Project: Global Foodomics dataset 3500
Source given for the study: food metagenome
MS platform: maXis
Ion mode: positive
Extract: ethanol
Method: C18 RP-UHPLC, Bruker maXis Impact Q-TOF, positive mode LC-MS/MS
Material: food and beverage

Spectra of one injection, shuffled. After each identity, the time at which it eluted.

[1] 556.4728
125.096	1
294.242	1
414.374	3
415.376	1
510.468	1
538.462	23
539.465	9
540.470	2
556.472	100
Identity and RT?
Composition C36H62NO3+; not identified further. It comes off at 11.3 min.
Fragment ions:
m/z 125.096 C8H13O+
m/z 414.374 C28H48NO+
m/z 510.468 C35H60NO+
m/z 538.462 C36H60NO2+
m/z 556.472 C36H62NO3+ precursor

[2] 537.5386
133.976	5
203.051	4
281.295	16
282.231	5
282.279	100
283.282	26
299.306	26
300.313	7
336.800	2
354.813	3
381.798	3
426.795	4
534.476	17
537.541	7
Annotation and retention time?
Likely formula C34H68N2O2 ([M+H]+, ion C34H69N2O2+). Likely class: Fatty Acyls. It comes off at 11.9 min.
Ranked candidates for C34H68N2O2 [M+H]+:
N-[2-(hexadecanoylamino)ethyl]hexadecanamide, CCCCCCCCCCCCCCCC(=O)NCCNC(=O)CCCCCCCCCCCCCCC: 55%
other: 45%
Fragment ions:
m/z 281.295 C18H37N2+
m/z 282.279 C18H36NO+
m/z 299.306 C18H39N2O+
m/z 537.541 C34H69N2O2+ precursor

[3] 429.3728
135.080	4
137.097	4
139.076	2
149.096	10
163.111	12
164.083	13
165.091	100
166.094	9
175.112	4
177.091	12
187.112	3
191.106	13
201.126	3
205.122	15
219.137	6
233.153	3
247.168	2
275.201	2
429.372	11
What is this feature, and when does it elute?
Composition C29H49O2+; not identified further. Likely class: Prenol lipids. It comes off at 10.8 min.
Fragment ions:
m/z 137.097 C9H13O+
m/z 149.096 C10H13O+
m/z 163.111 C11H15O+
m/z 164.083 C10H12O2+•
m/z 165.091 C10H13O2+
m/z 175.112 C12H15O+
m/z 177.091 C11H13O2+
m/z 191.106 C12H15O2+
m/z 205.122 C13H17O2+
m/z 429.372 C29H49O2+ precursor

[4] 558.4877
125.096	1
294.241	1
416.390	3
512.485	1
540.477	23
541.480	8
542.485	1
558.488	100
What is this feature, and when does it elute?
Composition C36H64NO3+; not identified further. It comes off at 11.9 min.
Fragment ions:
m/z 416.390 C28H50NO+
m/z 540.477 C36H62NO2+
m/z 558.488 C36H64NO3+ precursor

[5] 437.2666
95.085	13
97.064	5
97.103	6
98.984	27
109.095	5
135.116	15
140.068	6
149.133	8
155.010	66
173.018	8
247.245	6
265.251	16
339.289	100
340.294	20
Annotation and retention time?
Likely formula C21H41O7P ([M+H]+, ion C21H42O7P+). Likely class: Glycerophospholipids. It comes off at 7.6 min.
Fragment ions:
m/z 95.085 C7H11+
m/z 97.064 C6H9O+
m/z 98.984 H4O4P+
m/z 135.116 C10H15+
m/z 149.133 C11H17+
m/z 155.010 C3H8O5P+
m/z 339.289 C21H39O3+

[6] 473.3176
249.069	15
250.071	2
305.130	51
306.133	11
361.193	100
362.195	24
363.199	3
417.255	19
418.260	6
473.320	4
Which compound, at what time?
Likely formula C29H45O3P ([M+H]+, ion C29H46O3P+). Likely class: Benzene and substituted derivatives. It comes off at 9.8 min.
Ranked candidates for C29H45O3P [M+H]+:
CC(C)(C)c1ccc(OP(C)(=O)Oc2ccc(C(C)(C)C)cc2C(C)(C)C)c(C(C)(C)C)c1: 25%
bis(2,4-ditert-butylphenyl) methyl phosphite, COP(Oc1ccc(C(C)(C)C)cc1C(C)(C)C)Oc1ccc(C(C)(C)C)cc1C(C)(C)C: 14%
Cc1cc(C(C)(C)C)c(OP(O)Oc2ccc(C(C)(C)C)cc2C(C)(C)C)c(C(C)(C)C)c1: 11%
other: 50%
Fragment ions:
m/z 305.130 C17H22O3P+
m/z 361.193 C21H30O3P+
m/z 417.255 C25H38O3P+
m/z 473.320 C29H46O3P+ precursor

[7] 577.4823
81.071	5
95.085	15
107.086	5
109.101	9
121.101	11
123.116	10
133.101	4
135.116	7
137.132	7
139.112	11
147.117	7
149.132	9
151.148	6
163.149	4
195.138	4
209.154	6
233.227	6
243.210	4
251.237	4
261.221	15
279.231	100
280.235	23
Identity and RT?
Ion formula probably C36H65O5+. It comes off at 10.3 min.
Fragment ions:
m/z 95.085 C7H11+
m/z 107.086 C8H11+
m/z 109.101 C8H13+
m/z 121.101 C9H13+
m/z 123.116 C9H15+
m/z 135.116 C10H15+
m/z 137.132 C10H17+
m/z 139.112 C9H15O+
m/z 147.117 C11H15+
m/z 149.132 C11H17+
m/z 151.148 C11H19+
m/z 209.154 C13H21O2+
m/z 233.227 C17H29+
m/z 243.210 C18H27+
m/z 251.237 C17H31O+
m/z 261.221 C18H29O+
m/z 279.231 C18H31O2+

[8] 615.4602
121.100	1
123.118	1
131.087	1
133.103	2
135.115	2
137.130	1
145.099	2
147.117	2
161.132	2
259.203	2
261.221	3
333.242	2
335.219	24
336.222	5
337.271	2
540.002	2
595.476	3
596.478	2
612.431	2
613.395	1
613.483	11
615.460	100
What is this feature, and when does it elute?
Composition C36H64NaO6+; not identified further. Likely class: Fatty Acyls. It comes off at 9.6 min.
Fragment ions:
m/z 147.117 C11H15+
m/z 161.132 C12H17+
m/z 259.203 C16H28NaO+
m/z 261.221 C18H29O+
m/z 333.242 C21H33O3+
m/z 335.219 C18H32NaO4+
m/z 337.271 C19H38NaO3+
m/z 615.460 C36H64NaO6+ precursor

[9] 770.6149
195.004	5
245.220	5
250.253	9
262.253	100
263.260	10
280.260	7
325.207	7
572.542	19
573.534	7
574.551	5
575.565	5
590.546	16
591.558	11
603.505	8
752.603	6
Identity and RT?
[M+H]+ of HexCer 38:2;O3, C44H83NO9. It comes off at 11.1 min.
Fragment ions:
m/z 250.253 C17H32N+
m/z 262.253 C18H32N+
m/z 572.542 C38H70NO2+
m/z 752.603 C44H82NO8+

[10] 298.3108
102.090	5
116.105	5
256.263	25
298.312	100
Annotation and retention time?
Likely formula C19H39NO ([M+H]+, ion C19H40NO+). Likely class: Fatty Acyls. It comes off at 9.3 min.
Fragment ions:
m/z 102.090 C5H12NO+
m/z 256.263 C16H34NO+
m/z 298.312 C19H40NO+ precursor

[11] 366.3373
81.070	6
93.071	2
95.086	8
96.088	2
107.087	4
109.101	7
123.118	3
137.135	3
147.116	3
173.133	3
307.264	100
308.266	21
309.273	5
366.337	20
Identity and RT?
Likely formula C23H44NO2 ([M]+, ion C23H44NO2+). It comes off at 7.5 min.
Fragment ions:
m/z 81.070 C6H9+
m/z 95.086 C7H11+
m/z 109.101 C8H13+
m/z 307.264 C20H35O2+
m/z 366.337 C23H44NO2+ precursor

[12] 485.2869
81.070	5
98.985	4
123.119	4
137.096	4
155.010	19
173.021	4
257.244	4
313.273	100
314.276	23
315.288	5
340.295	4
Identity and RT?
[M+H]+ of LPG 16:0, C22H45O9P; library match, given at the level the spectrum supports. Class: lysophosphatidylglycerol. It comes off at 7.1 min.
Fragment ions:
m/z 155.010 C3H8O5P+
m/z 173.021 C3H10O6P+
m/z 313.273 C19H37O3+

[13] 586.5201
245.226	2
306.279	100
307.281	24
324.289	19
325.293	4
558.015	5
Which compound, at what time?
Likely formula C38H67NO3 ([M+H]+, ion C38H68NO3+). Likely class: Fatty Acyls. It comes off at 11.4 min.
Ranked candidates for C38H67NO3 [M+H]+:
CCCCCC=CCC=CCCCCCCCC(=O)NCCOC(=O)CCCCCCCC=CCC=CCCCCC (in silico): 18%
CCCCCC=CCC=CCCCCCCCC(=O)N(CCO)C(=O)CCCCCCCC=CCC=CCCCCC: 4%
other: 78%
Fragment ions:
m/z 306.279 C20H36NO+
m/z 324.289 C20H38NO2+
